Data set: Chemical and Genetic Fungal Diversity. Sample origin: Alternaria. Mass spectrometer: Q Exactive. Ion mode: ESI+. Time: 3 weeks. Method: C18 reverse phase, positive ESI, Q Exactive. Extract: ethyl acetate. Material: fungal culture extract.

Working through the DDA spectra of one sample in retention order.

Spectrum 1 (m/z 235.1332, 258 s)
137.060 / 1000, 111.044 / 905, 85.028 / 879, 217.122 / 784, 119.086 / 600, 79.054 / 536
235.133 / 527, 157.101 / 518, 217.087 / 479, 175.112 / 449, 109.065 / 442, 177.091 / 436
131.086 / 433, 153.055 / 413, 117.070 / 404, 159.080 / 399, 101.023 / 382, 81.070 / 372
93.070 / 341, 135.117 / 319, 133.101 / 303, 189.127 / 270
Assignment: Ion formula C14H19O3+; adduct and structure open.
Fragment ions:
  m/z 79.054 C6H7+
  m/z 81.070 C6H9+
  m/z 85.028 C4H5O2+
  m/z 93.070 C7H9+
  m/z 101.023 C4H5O3+
  m/z 109.065 C7H9O+
  m/z 111.044 C6H7O2+
  m/z 117.070 C9H9+
  m/z 119.086 C9H11+
  m/z 131.086 C10H11+
  m/z 133.101 C10H13+
  m/z 135.117 C10H15+
  m/z 137.060 C8H9O2+
  m/z 153.055 C8H9O3+
  m/z 157.101 C12H13+
  m/z 159.080 C11H11O+
  m/z 175.112 C12H15O+
  m/z 177.091 C11H13O2+
  m/z 189.127 C13H17O+
  m/z 217.122 C14H17O2+
  m/z 235.133 precursor

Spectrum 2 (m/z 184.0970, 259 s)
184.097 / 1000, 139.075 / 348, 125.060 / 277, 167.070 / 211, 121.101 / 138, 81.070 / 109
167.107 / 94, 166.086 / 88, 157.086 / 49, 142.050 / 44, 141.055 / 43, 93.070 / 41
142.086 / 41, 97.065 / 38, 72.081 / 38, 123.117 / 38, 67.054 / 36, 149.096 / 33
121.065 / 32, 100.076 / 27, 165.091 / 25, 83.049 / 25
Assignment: Ion C9H14NO3+, likely [M+H]+ of C9H13NO3; structure open.
Chance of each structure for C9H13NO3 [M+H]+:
  3-Aipta, CC(=O)C1=C(O)C(C(C)C)NC1=O (20%)
  something else (80%)
Fragment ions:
  m/z 67.054 C5H7+
  m/z 72.081 C4H10N+
  m/z 81.070 C6H9+
  m/z 83.049 C5H7O+
  m/z 93.070 C7H9+
  m/z 97.065 C6H9O+
  m/z 100.076 C5H10NO+
  m/z 121.065 C8H9O+
  m/z 125.060 C7H9O2+
  m/z 139.075 C8H11O2+
  m/z 141.055 C7H9O3+
  m/z 142.050 C6H8NO3+
  m/z 142.086 C7H12NO2+
  m/z 157.086 C8H13O3+
  m/z 166.086 C9H12NO2+
  m/z 167.070 C9H11O3+
  m/z 184.097 precursor

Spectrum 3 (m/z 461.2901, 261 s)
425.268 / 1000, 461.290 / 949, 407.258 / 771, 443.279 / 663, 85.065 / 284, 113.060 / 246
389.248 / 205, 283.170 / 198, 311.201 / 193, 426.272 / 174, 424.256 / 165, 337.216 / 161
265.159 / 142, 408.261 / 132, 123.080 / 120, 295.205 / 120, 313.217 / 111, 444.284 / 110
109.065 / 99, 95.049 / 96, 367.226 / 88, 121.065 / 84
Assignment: Ion formula C27H41O6+; adduct and structure open. Class: Steroids and steroid derivatives.
Fragment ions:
  m/z 85.065 C5H9O+
  m/z 95.049 C6H7O+
  m/z 109.065 C7H9O+
  m/z 113.060 C6H9O2+
  m/z 121.065 C8H9O+
  m/z 123.080 C8H11O+
  m/z 283.170 C19H23O2+
  m/z 295.205 C21H27O+
  m/z 311.201 C21H27O2+
  m/z 313.217 C21H29O2+
  m/z 367.226 C24H31O3+
  m/z 389.248 C27H33O2+
  m/z 407.258 C27H35O3+
  m/z 425.268 C27H37O4+
  m/z 443.279 C27H39O5+
  m/z 461.290 precursor

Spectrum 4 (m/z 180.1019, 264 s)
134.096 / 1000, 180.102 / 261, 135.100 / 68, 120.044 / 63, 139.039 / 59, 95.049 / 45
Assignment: Ion formula C10H14NO2+; adduct and structure open. Class: Carboxylic acids and derivatives. Possibly formed in the source.
Fragment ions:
  m/z 95.049 C6H7O+
  m/z 120.044 C7H6NO+
  m/z 134.096 C9H12N+
  m/z 180.102 precursor

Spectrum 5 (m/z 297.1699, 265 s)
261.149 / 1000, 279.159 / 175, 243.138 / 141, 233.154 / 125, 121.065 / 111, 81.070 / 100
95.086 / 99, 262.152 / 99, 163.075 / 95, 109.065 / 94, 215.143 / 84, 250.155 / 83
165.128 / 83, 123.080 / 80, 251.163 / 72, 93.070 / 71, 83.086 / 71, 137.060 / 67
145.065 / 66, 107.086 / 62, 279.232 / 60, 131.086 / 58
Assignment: Ion formula C16H25O5+; adduct and structure open.
Fragment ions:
  m/z 81.070 C6H9+
  m/z 83.086 C6H11+
  m/z 93.070 C7H9+
  m/z 95.086 C7H11+
  m/z 107.086 C8H11+
  m/z 109.065 C7H9O+
  m/z 121.065 C8H9O+
  m/z 123.080 C8H11O+
  m/z 131.086 C10H11+
  m/z 137.060 C8H9O2+
  m/z 145.065 C10H9O+
  m/z 163.075 C10H11O2+
  m/z 165.128 C11H17O+
  m/z 215.143 C15H19O+
  m/z 233.154 C15H21O2+
  m/z 243.138 C16H19O2+
  m/z 261.149 C16H21O3+
  m/z 279.159 C16H23O4+

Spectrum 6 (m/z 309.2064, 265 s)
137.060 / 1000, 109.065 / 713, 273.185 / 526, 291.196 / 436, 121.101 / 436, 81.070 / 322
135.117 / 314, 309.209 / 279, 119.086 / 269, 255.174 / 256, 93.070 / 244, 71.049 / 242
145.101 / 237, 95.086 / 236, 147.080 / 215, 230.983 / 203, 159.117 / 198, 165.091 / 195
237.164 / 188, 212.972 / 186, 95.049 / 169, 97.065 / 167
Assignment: Ion formula C18H29O4+; adduct and structure open.
Fragment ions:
  m/z 71.049 C4H7O+
  m/z 81.070 C6H9+
  m/z 93.070 C7H9+
  m/z 95.049 C6H7O+
  m/z 95.086 C7H11+
  m/z 97.065 C6H9O+
  m/z 109.065 C7H9O+
  m/z 119.086 C9H11+
  m/z 135.117 C10H15+
  m/z 137.060 C8H9O2+
  m/z 145.101 C11H13+
  m/z 147.080 C10H11O+
  m/z 159.117 C12H15+
  m/z 165.091 C10H13O2+
  m/z 237.164 C18H21+
  m/z 255.174 C18H23O+
  m/z 273.185 C18H25O2+
  m/z 291.196 C18H27O3+
  m/z 309.209 precursor

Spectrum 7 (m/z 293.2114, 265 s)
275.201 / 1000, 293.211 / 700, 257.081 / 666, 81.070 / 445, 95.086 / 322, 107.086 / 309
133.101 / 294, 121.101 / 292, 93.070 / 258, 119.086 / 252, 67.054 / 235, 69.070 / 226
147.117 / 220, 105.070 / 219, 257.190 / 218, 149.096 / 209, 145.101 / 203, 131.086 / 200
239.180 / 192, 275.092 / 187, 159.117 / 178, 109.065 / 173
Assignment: Ion formula C18H29O3+; adduct and structure open.
Fragment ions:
  m/z 67.054 C5H7+
  m/z 69.070 C5H9+
  m/z 81.070 C6H9+
  m/z 93.070 C7H9+
  m/z 95.086 C7H11+
  m/z 105.070 C8H9+
  m/z 107.086 C8H11+
  m/z 109.065 C7H9O+
  m/z 119.086 C9H11+
  m/z 131.086 C10H11+
  m/z 133.101 C10H13+
  m/z 145.101 C11H13+
  m/z 147.117 C11H15+
  m/z 149.096 C10H13O+
  m/z 159.117 C12H15+
  m/z 239.180 C18H23+
  m/z 257.190 C18H25O+
  m/z 275.201 C18H27O2+
  m/z 293.211 precursor

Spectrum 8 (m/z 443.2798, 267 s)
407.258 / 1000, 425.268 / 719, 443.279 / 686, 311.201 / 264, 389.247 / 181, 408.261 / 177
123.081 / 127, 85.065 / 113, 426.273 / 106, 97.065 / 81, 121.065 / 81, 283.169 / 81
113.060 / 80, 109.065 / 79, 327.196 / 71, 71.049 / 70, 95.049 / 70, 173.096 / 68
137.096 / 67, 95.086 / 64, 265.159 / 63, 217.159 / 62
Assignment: Ion formula C27H39O5+; adduct and structure open.
Fragment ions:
  m/z 71.049 C4H7O+
  m/z 85.065 C5H9O+
  m/z 95.049 C6H7O+
  m/z 95.086 C7H11+
  m/z 97.065 C6H9O+
  m/z 109.065 C7H9O+
  m/z 113.060 C6H9O2+
  m/z 121.065 C8H9O+
  m/z 123.081 C8H11O+
  m/z 137.096 C9H13O+
  m/z 173.096 C12H13O+
  m/z 217.159 C15H21O+
  m/z 265.159 C19H21O+
  m/z 283.169 C19H23O2+
  m/z 311.201 C21H27O2+
  m/z 327.196 C21H27O3+
  m/z 389.247 C27H33O2+
  m/z 407.258 C27H35O3+
  m/z 425.268 C27H37O4+
  m/z 443.279 precursor
